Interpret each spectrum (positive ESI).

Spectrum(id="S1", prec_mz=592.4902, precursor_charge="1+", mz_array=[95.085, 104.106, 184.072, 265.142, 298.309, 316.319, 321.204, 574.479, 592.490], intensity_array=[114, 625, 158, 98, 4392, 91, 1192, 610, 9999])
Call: C36H66NO5+ fits the precursor and fragments; [M+H]+ of C36H65NO5. Structure not assigned. Observed at 30.3 min.
Fragment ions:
104.106: C5H14NO+
298.309: C19H40NO+
321.204: C19H29O4+
574.479: C36H64NO4+ (loss of H2O)
592.490: C36H66NO5+ precursor

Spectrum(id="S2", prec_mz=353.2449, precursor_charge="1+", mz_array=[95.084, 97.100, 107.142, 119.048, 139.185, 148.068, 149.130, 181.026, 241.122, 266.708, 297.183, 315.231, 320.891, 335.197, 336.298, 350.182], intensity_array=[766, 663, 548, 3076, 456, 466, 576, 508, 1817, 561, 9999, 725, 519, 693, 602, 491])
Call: Ion formula C24H33O2+; adduct and structure open. Estimated probability 0.99. Observed at 36.6 min.
Fragment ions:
95.084: C7H11+
97.100: C7H13+
119.048: C8H7O+
241.122: C16H17O2+
297.183: C20H25O2+ (loss of C4H8)
315.231: C21H31O2+ (loss of C3H2)

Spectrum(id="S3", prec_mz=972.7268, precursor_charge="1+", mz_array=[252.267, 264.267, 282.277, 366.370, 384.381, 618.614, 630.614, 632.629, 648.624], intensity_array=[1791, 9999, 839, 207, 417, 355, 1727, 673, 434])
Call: Ion C54H102NO13+, likely [M+H]+ of C54H101NO13; structure open. Likely class: Sphingolipids. Estimated probability 0.99. Observed at 55.6 min.
Fragment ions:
252.267: C17H34N+
264.267: C18H34N+
282.277: C18H36NO+
384.381: C24H50NO2+
630.614: C42H80NO2+
632.629: C42H82NO2+
648.624: C42H82NO3+

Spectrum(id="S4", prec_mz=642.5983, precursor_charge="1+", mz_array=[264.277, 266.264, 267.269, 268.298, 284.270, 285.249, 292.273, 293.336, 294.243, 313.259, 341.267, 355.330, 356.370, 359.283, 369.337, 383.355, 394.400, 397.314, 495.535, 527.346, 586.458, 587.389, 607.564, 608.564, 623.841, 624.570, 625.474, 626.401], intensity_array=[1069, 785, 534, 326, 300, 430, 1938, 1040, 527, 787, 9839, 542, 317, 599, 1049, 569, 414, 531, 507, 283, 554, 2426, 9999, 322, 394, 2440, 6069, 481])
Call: Ion C39H80NO5+, likely [M+NH4]+ of C39H76O5; structure open. Likely class: Glycerolipids. Estimated probability 0.97. Observed at 60.4 min.
Fragment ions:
341.267: C20H37O4+
394.400: C26H52NO+
607.564: C39H75O4+ (loss of H2O + NH3)

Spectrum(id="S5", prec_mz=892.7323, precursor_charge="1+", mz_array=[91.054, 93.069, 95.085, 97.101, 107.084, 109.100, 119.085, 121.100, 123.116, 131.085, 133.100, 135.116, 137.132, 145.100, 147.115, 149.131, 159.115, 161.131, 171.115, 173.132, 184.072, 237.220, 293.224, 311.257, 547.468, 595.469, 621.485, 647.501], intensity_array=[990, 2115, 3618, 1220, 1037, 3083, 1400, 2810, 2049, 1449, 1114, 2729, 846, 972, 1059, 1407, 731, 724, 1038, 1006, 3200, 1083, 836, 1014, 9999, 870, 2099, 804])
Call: Level 3: TG 54:8 | C57H94O6 | [M+NH4]+. Sum composition; the individual chains are not resolved. Observed at 63.9 min.
Fragment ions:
91.054: C7H7+
93.069: C7H9+
95.085: C7H11+
97.101: C7H13+
107.084: C8H11+
109.100: C8H13+
119.085: C9H11+
121.100: C9H13+
123.116: C9H15+
131.085: C10H11+
133.100: C10H13+
135.116: C10H15+
137.132: C10H17+
145.100: C11H13+
147.115: C11H15+
149.131: C11H17+
159.115: C12H15+
161.131: C12H17+
171.115: C13H15+
173.132: C13H17+
237.220: C16H29O+
293.224: C22H29+
311.257: C19H35O3+
547.468: C35H63O4+
595.469: C39H63O4+
621.485: C41H65O4+
647.501: C43H67O4+

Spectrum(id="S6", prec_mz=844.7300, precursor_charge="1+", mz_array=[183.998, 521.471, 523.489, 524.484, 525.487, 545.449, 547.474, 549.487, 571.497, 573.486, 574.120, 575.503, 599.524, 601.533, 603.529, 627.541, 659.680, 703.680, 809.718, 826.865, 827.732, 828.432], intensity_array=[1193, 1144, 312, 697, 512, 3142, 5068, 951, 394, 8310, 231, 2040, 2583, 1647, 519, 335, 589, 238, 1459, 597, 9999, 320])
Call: Ion formula C53H98NO6+; adduct and structure open. Likely class: Glycerolipids. Estimated probability 0.92. Observed at 64.9 min.
Fragment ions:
183.998: C7H4O6+•
549.487: C35H65O4+
573.486: C37H65O4+
599.524: C39H69NO3+•
601.533: C36H73O6+
603.529: C39H71O4+
809.718: C53H95NO4+•
827.732: C53H97NO5+•

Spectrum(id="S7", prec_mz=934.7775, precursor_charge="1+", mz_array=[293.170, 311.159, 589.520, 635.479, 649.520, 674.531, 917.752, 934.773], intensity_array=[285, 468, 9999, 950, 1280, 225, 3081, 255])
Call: Ion formula C60H104NO6+; adduct and structure open. Likely class: Glycerolipids. Estimated probability 1.00. Observed at 66.2 min.
Fragment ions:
589.520: C41H67NO+•
649.520: C39H71NO6+•
917.752: C60H101O6+ (loss of NH3)
934.773: C60H104NO6+ precursor

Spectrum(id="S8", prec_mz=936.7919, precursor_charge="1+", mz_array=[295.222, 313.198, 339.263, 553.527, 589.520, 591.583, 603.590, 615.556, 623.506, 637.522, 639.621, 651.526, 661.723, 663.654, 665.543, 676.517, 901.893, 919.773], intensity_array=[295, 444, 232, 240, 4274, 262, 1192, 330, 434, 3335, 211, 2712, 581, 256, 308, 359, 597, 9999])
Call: Ion formula C60H106NO6+; adduct and structure open. Likely class: Glycerolipids. Estimated probability 0.96. Observed at 66.7 min.
Fragment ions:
313.198: C17H29O5+
589.520: C41H67NO+•
637.522: C38H71NO6+•
919.773: C60H103O6+ (loss of NH3)

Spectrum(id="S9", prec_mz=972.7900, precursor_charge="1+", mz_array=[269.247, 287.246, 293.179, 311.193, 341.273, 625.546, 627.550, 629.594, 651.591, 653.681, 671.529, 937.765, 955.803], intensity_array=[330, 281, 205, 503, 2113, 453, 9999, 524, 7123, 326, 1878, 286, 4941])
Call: Ion formula C61H107NNaO6+; adduct and structure open. This ion alone may not settle the call. Estimated probability 0.96. Observed at 66.8 min.
Fragment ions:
625.546: C40H74NaO3+
627.550: C38H75O6+

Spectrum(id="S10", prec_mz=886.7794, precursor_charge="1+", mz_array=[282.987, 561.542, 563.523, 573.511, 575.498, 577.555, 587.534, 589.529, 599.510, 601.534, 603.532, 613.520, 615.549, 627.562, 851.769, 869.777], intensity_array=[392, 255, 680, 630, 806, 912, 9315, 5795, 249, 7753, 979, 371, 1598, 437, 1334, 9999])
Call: Ion formula C56H104NO6+; adduct and structure open. Estimated probability 0.91. Observed at 67.0 min.
Fragment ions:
575.498: C37H67O4+
587.534: C39H71O3+
601.534: C36H73O6+
603.532: C39H71O4+
615.549: C37H75O6+
851.769: C56H101NO4+•
869.777: C56H103NO5+•

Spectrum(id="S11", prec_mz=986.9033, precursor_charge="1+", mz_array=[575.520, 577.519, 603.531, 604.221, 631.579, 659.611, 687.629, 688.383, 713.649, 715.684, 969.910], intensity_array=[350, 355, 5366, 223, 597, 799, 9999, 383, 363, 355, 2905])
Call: Level 3: TG 60:3 | C63H116O6 | [M+NH4]+. Observed at 72.2 min.
Fragment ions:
603.531: C39H71O4+
659.611: C40H83O6+

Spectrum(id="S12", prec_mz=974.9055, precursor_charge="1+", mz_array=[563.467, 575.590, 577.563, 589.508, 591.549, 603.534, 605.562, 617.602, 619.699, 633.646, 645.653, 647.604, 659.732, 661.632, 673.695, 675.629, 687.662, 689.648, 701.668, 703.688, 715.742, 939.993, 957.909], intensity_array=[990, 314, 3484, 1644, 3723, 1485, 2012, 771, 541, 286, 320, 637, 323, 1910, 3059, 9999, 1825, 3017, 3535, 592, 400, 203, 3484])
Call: [M+NH4]+ of TG 59:2, C62H116O6 (rule-based lipid annotation). Observed at 73.1 min.
Fragment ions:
687.662: C46H87O3+
703.688: C47H91O3+

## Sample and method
Organism: Homo sapiens
Instrument: LTQ Orbitrap Velos
Preparation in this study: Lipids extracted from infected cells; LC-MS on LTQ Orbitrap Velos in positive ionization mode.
Run details: strain: 2B4; method: lipidomics, positive ionization, LTQ Orbitrap Velos; treatment: icSARS-CoV delta ORF6 mutant infection; dose: MOI 5; time: 12 h post-infection; material: cells
Data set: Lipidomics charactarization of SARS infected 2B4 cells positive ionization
